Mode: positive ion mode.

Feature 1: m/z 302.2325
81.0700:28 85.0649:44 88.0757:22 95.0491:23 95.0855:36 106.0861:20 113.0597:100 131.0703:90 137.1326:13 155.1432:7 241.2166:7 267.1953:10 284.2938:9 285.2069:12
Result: Composition C16H32NO4+; not identified further. Retention 9.9 min.
Peak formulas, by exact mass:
285.2069 C16H29O4+
267.1953 C16H27O3+
241.2166 C15H29O2+
155.1432 C10H19O+
137.1326 C10H17+
131.0703 C6H11O3+
113.0597 C6H9O2+
95.0855 C7H11+
95.0491 C6H7O+
85.0649 C5H9O+
81.0700 C6H9+

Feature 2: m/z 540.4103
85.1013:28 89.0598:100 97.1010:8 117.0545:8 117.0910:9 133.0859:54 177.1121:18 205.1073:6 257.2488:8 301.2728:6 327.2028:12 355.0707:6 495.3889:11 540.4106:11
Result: C27H58NO9+; most likely C27H54O9 as [M+NH4]+. No structure assigned. Likely class: Carboxylic acids and derivatives. Retention 11.1 min.
Peak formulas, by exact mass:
540.4106 C27H58NO9+ (precursor)
495.3889 C26H55O8+
301.2728 C18H37O3+
205.1073 C9H17O5+
177.1121 C8H17O4+
133.0859 C6H13O3+
117.0910 C6H13O2+
117.0545 C5H9O3+
97.1010 C7H13+
89.0598 C4H9O2+
85.1013 C6H13+

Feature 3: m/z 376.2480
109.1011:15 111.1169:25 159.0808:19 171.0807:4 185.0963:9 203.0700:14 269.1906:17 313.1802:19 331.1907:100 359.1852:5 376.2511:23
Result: Composition C22H34NO4+; not identified further. Retention 9.0 min.
Peak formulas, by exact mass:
376.2511 C22H34NO4+ (precursor)
331.1907 C20H27O4+
313.1802 C20H25O3+
269.1906 C19H25O+
203.0700 C12H11O3+
185.0963 C13H13O+
171.0807 C12H11O+
159.0808 C11H11O+
111.1169 C8H15+
109.1011 C8H13+

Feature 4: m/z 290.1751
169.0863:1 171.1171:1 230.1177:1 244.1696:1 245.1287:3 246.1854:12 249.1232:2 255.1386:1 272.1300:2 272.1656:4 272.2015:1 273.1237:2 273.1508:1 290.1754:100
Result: Composition C17H24NO3+; not identified further. Retention 3.8 min.
Peak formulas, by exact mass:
290.1754 C17H24NO3+ (precursor)
272.1656 C17H22NO2+
255.1386 C17H19O2+
246.1854 C16H24NO+
244.1696 C16H22NO+
230.1177 C14H16NO2+
171.1171 C13H15+
169.0863 C9H13O3+

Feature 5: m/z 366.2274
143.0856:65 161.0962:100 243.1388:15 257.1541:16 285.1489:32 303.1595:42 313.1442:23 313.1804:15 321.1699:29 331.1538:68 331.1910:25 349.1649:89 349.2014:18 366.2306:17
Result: C20H32NO5+; most likely C20H28O5 as [M+NH4]+. No structure assigned. Retention 6.7 min.
Peak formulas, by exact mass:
366.2306 C20H32NO5+ (precursor)
349.2014 C20H29O5+
331.1910 C20H27O4+
321.1699 C18H25O5+
313.1804 C20H25O3+
303.1595 C18H23O4+
285.1489 C18H21O3+
257.1541 C17H21O2+
161.0962 C11H13O+
143.0856 C11H11+

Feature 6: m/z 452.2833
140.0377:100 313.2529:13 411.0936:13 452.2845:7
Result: C25H42NO4S+; most likely C25H41NO4S as [M+H]+. No structure assigned. Retention 10.6 min.
Peak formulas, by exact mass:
452.2845 C25H42NO4S+ (precursor)
313.2529 C22H33O+
140.0377 C3H10NO3S+
Ranked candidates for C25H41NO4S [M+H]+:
CCC=CCC=CCC=CCC=CCC=CCCCCCC(=O)N(C)CCS(=O)(=O)O (in silico) 0.14
something else 0.86

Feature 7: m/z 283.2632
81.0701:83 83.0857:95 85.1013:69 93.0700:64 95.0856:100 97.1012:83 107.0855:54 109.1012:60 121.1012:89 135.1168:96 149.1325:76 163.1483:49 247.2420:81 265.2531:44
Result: Composition C18H35O2+; not identified further. Retention 10.7 min.
Peak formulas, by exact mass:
265.2531 C18H33O+
247.2420 C18H31+
149.1325 C11H17+
135.1168 C10H15+
121.1012 C9H13+
109.1012 C8H13+
107.0855 C8H11+
97.1012 C7H13+
95.0856 C7H11+
93.0700 C7H9+
85.1013 C6H13+
83.0857 C6H11+
81.0701 C6H9+

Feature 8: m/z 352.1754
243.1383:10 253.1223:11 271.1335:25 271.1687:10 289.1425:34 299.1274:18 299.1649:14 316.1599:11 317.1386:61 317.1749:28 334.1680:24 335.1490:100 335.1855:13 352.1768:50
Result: Composition C18H26NO6+; not identified further. Retention 5.6 min.
Peak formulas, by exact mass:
352.1768 C18H26NO6+ (precursor)
335.1490 C18H23O6+
317.1386 C18H21O5+
299.1274 C18H19O4+
289.1425 C17H21O4+
271.1335 C17H19O3+
253.1223 C17H17O2+
243.1383 C16H19O2+

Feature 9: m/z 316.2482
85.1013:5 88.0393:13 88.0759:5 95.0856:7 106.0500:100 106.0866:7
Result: Level 2: C17H33NO4 | [M+H]+ | CCCCCCCCCCCCCC(=O)NC(CO)C(=O)O Chain isomers are possible. Retention 10.3 min.
Peak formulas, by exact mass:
106.0500 C3H8NO3+
95.0856 C7H11+
88.0393 C3H6NO2+
85.1013 C6H13+

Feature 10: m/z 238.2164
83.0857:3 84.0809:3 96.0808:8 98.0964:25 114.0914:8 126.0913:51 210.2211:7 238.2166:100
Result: Composition C15H28NO+; not identified further. Retention 10.7 min.
Peak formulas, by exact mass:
238.2166 C15H28NO+ (precursor)
210.2211 C14H28N+
126.0913 C7H12NO+
114.0914 C6H12NO+
98.0964 C6H12N+
96.0808 C6H10N+
84.0809 C5H10N+
83.0857 C6H11+

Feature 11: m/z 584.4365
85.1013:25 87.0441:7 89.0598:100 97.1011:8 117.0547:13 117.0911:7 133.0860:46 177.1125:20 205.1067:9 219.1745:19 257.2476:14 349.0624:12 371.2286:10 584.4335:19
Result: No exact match. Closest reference: Polidocanol, CCCCCCCCCCCCOCCOCCOCCOCCOCCOCCOCCOCCOCCO ([M+NH4]+ 600.4681), shifted by -16.0313 (-CH4). Formula C29H58O10, [M+NH4]+. Treat the relationship as a lead only. Retention 11.1 min.
Peak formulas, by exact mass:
584.4335 C29H62NO10+ (precursor)
371.2286 C16H35O9+
257.2476 C16H33O2+
205.1067 C9H17O5+
177.1125 C8H17O4+
133.0860 C6H13O3+
117.0911 C6H13O2+
117.0547 C5H9O3+
97.1011 C7H13+
89.0598 C4H9O2+
87.0441 C4H7O2+
85.1013 C6H13+

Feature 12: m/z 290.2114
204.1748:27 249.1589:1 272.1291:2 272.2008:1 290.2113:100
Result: Composition C18H28NO2+; not identified further. Retention 4.9 min.
Peak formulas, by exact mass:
290.2113 C18H28NO2+ (precursor)
272.2008 C18H26NO+
204.1748 C14H22N+

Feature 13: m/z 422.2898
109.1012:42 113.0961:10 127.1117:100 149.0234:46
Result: Tentative composition C24H40NO5+. Retention 11.0 min.
Peak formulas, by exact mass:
149.0234 C8H5O3+
127.1117 C8H15O+
113.0961 C7H13O+
109.1012 C8H13+

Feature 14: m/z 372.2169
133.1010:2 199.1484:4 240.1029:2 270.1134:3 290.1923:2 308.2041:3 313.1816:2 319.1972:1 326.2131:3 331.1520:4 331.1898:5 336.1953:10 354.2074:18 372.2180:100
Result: Composition C22H30NO4+; not identified further. Retention 8.3 min.
Peak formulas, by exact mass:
372.2180 C22H30NO4+ (precursor)
354.2074 C22H28NO3+
336.1953 C22H26NO2+
331.1898 C20H27O4+
270.1134 C16H16NO3+
240.1029 C15H14NO2+
199.1484 C15H19+
133.1010 C10H13+

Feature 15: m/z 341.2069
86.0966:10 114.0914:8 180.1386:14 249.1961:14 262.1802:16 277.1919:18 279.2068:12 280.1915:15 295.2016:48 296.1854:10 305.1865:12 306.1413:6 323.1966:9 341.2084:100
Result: C17H29N2O5+; most likely C17H28N2O5 as [M+H]+. No structure assigned. Retention 5.3 min.
Peak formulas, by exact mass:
341.2084 C17H29N2O5+ (precursor)
323.1966 C17H27N2O4+
305.1865 C17H25N2O3+
296.1854 C16H26NO4+
295.2016 C16H27N2O3+
280.1915 C16H26NO3+
279.2068 C16H27N2O2+
277.1919 C16H25N2O2+
262.1802 C16H24NO2+
249.1961 C15H25N2O+
180.1386 C11H18NO+
114.0914 C6H12NO+
86.0966 C5H12N+

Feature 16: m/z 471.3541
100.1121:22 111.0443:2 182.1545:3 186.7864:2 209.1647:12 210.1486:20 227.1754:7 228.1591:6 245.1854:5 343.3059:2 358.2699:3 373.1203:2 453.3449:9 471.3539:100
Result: C24H47N4O5+; most likely C24H46N4O5 as [M+H]+. No structure assigned. Likely class: Fatty Acyls. Retention 4.0 min.
Peak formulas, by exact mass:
471.3539 C24H47N4O5+ (precursor)
453.3449 C24H45N4O4+
358.2699 C18H36N3O4+
343.3059 C18H39N4O2+
245.1854 C12H25N2O3+
228.1591 C12H22NO3+
227.1754 C12H23N2O2+
210.1486 C12H20NO2+
209.1647 C12H21N2O+
182.1545 C11H20NO+
111.0443 C6H7O2+
100.1121 C6H14N+

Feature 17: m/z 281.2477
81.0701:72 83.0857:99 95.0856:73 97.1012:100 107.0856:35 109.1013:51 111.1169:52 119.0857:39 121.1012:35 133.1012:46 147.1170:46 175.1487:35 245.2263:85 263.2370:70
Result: Composition C18H33O2+; not identified further. Likely class: Fatty Acyls. Retention 10.5 min.
Peak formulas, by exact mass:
263.2370 C18H31O+
245.2263 C18H29+
147.1170 C11H15+
133.1012 C10H13+
121.1012 C9H13+
119.0857 C9H11+
111.1169 C8H15+
109.1013 C8H13+
107.0856 C8H11+
97.1012 C7H13+
95.0856 C7H11+
83.0857 C6H11+
81.0701 C6H9+

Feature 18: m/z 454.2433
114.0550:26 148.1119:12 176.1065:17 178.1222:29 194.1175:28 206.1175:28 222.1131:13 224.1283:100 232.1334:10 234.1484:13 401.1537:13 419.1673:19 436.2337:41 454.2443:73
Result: Composition C23H36NO8+; not identified further. Retention 5.1 min.
Peak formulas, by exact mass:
454.2443 C23H36NO8+ (precursor)
436.2337 C23H34NO7+
234.1484 C14H20NO2+
232.1334 C14H18NO2+
224.1283 C12H18NO3+
222.1131 C12H16NO3+
206.1175 C12H16NO2+
194.1175 C11H16NO2+
178.1222 C11H16NO+
176.1065 C11H14NO+
148.1119 C10H14N+
114.0550 C5H8NO2+

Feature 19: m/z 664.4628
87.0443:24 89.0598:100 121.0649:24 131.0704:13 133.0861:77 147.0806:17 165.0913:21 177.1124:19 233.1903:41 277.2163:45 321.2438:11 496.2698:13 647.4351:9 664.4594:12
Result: C34H66NO11+; most likely C34H62O11 as [M+NH4]+. No structure assigned. Retention 10.4 min.
Peak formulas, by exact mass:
664.4594 C34H66NO11+ (precursor)
647.4351 C34H63O11+
277.2163 C18H29O2+
233.1903 C16H25O+
177.1124 C8H17O4+
165.0913 C10H13O2+
147.0806 C10H11O+
133.0861 C6H13O3+
131.0704 C6H11O3+
121.0649 C8H9O+
89.0598 C4H9O2+
87.0443 C4H7O2+
Ranked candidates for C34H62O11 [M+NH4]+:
Oxtoxynol-10, CC(C)(C)CC(C)(C)c1ccc(OCCOCCOCCOCCOCCOCCOCCOCCOCCOCCO)cc1 0.48
CCCCCCCCc1ccc(OCCOCCOCCOCCOCCOCCOCCOCCOCCOCCO)cc1 0.10
something else 0.42

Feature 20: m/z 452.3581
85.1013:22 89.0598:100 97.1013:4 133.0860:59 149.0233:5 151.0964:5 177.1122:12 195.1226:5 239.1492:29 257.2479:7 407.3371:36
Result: C23H50NO7+; most likely C23H46O7 as [M+NH4]+. No structure assigned. Likely class: Carboxylic acids and derivatives. Retention 11.1 min.
Peak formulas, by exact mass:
407.3371 C22H47O6+
257.2479 C16H33O2+
239.1492 C10H23O6+
195.1226 C8H19O5+
177.1122 C8H17O4+
151.0964 C6H15O4+
133.0860 C6H13O3+
97.1013 C7H13+
89.0598 C4H9O2+
85.1013 C6H13+
Ranked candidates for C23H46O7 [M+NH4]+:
C=CCCCCCCCCCOCCOCCOCCOCCOCCOCCO 0.08
CCCCCCCCCCCCOCCOCCOCCOCCOCCOC=O (in silico) 0.08
something else 0.84

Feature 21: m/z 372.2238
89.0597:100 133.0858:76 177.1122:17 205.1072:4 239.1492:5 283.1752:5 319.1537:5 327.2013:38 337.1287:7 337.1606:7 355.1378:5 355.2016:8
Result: C15H34NO9+; most likely C15H30O9 as [M+NH4]+. No structure assigned. Retention 4.0 min.
Peak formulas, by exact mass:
327.2013 C14H31O8+
283.1752 C12H27O7+
239.1492 C10H23O6+
177.1122 C8H17O4+
133.0858 C6H13O3+
89.0597 C4H9O2+
Ranked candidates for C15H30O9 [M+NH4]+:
O=C(O)CCOCCOCCOCCOCCOCCOCCO 0.11
O=COCCOCCOCCOCCOCCOCCOCCO (in silico) 0.10
something else 0.79

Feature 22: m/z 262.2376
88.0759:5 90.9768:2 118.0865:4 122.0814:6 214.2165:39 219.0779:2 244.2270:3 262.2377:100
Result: C14H32NO3+; most likely C14H31NO3 as [M+H]+. No structure assigned. Retention 7.5 min.
Peak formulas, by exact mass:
262.2377 C14H32NO3+ (precursor)
244.2270 C14H30NO2+
214.2165 C13H28NO+
122.0814 C4H12NO3+
118.0865 C5H12NO2+
88.0759 C4H10NO+
Ranked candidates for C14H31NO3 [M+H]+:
N,N-bis(2-hydroxyethyl)decan-1-amine oxide, CCCCCCCCCC[N+]([O-])(CCO)CCO 0.22
something else 0.78

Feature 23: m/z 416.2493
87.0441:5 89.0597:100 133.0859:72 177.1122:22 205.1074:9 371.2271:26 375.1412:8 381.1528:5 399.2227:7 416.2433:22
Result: C17H38NO10+; most likely C17H34O10 as [M+NH4]+. No structure assigned. Retention 4.3 min.
Peak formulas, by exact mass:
399.2227 C17H35O10+
371.2271 C16H35O9+
205.1074 C9H17O5+
177.1122 C8H17O4+
133.0859 C6H13O3+
89.0597 C4H9O2+
87.0441 C4H7O2+
Ranked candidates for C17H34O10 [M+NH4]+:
O=COCCOCCOCCOCCOCCOCCOCCOCCO (in silico) 0.20
something else 0.80

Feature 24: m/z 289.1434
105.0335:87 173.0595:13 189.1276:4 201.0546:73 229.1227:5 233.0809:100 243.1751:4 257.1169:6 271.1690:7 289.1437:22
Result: Composition C17H21O4+; not identified further. Retention 9.7 min.
Peak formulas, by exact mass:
289.1437 C17H21O4+ (precursor)
257.1169 C16H17O3+
233.0809 C13H13O4+
229.1227 C15H17O2+
201.0546 C12H9O3+
189.1276 C13H17O+
173.0595 C11H9O2+
105.0335 C7H5O+

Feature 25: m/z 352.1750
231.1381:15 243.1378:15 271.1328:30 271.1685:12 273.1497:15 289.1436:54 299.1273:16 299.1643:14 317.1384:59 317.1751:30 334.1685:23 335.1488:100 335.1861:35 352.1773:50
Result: Composition C18H26NO6+; not identified further. Retention 6.0 min.
Peak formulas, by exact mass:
352.1773 C18H26NO6+ (precursor)
335.1488 C18H23O6+
317.1384 C18H21O5+
299.1273 C18H19O4+
289.1436 C17H21O4+
271.1328 C17H19O3+
243.1378 C16H19O2+
231.1381 C15H19O2+

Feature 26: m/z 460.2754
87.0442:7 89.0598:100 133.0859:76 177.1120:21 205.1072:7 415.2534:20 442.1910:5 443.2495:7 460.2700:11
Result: C19H42NO11+; most likely C19H38O11 as [M+NH4]+. No structure assigned. Likely class: Carboxylic acids and derivatives. Retention 4.5 min.
Peak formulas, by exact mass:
460.2700 C19H42NO11+ (precursor)
443.2495 C19H39O11+
415.2534 C18H39O10+
205.1072 C9H17O5+
177.1120 C8H17O4+
133.0859 C6H13O3+
89.0598 C4H9O2+
87.0442 C4H7O2+
Ranked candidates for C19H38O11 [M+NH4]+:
O=COCCOCCOCCOCCOCCOCCOCCOCCOCCO (in silico) 0.18
O=C(O)CCOCCOCCOCCOCCOCCOCCOCCOCCO 0.12
something else 0.70

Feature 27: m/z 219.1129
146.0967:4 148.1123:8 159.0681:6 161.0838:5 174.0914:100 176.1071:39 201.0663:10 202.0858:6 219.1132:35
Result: C12H15N2O2+; most likely C12H14N2O2 as [M+H]+. No structure assigned. Likely class: Indoles and derivatives. Retention 4.5 min.
Peak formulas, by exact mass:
219.1132 C12H15N2O2+ (precursor)
202.0858 C12H12NO2+
176.1071 C11H14NO+
174.0914 C11H12NO+
148.1123 C10H14N+
146.0967 C10H12N+

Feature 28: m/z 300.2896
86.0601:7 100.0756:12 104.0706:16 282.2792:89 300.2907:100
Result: C18H37NO2, [M+H]+: SPB 18:1;O2 or an isomer (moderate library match). Class: sphingoid base. Retention 10.0 min.
Peak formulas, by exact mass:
300.2907 C18H38NO2+ (precursor)
282.2792 C18H36NO+

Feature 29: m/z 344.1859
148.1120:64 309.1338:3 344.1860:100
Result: Tentative composition C20H26NO4+. Retention 4.2 min.
Peak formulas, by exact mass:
344.1860 C20H26NO4+ (precursor)
148.1120 C10H14N+

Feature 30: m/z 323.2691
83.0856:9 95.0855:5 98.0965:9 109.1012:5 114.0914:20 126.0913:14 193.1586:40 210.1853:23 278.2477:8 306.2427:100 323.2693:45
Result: Composition C19H35N2O2+; not identified further. Retention 9.4 min.
Peak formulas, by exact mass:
323.2693 C19H35N2O2+ (precursor)
306.2427 C19H32NO2+
278.2477 C18H32NO+
210.1853 C13H24NO+
193.1586 C13H21O+
126.0913 C7H12NO+
114.0914 C6H12NO+
109.1012 C8H13+
98.0965 C6H12N+
95.0855 C7H11+
83.0856 C6H11+

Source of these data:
Source given for the study: environmental samples
MS platform: Q Exactive
Study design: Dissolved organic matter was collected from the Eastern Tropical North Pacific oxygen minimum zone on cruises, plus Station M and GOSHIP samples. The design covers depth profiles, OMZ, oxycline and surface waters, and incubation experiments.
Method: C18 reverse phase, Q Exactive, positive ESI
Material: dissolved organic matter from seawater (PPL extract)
Extract: solid phase extraction (PPL), methanol
Study: Lab ETNP 2017 and 2018
Keywords: DOM, marine metabolomes
Accession: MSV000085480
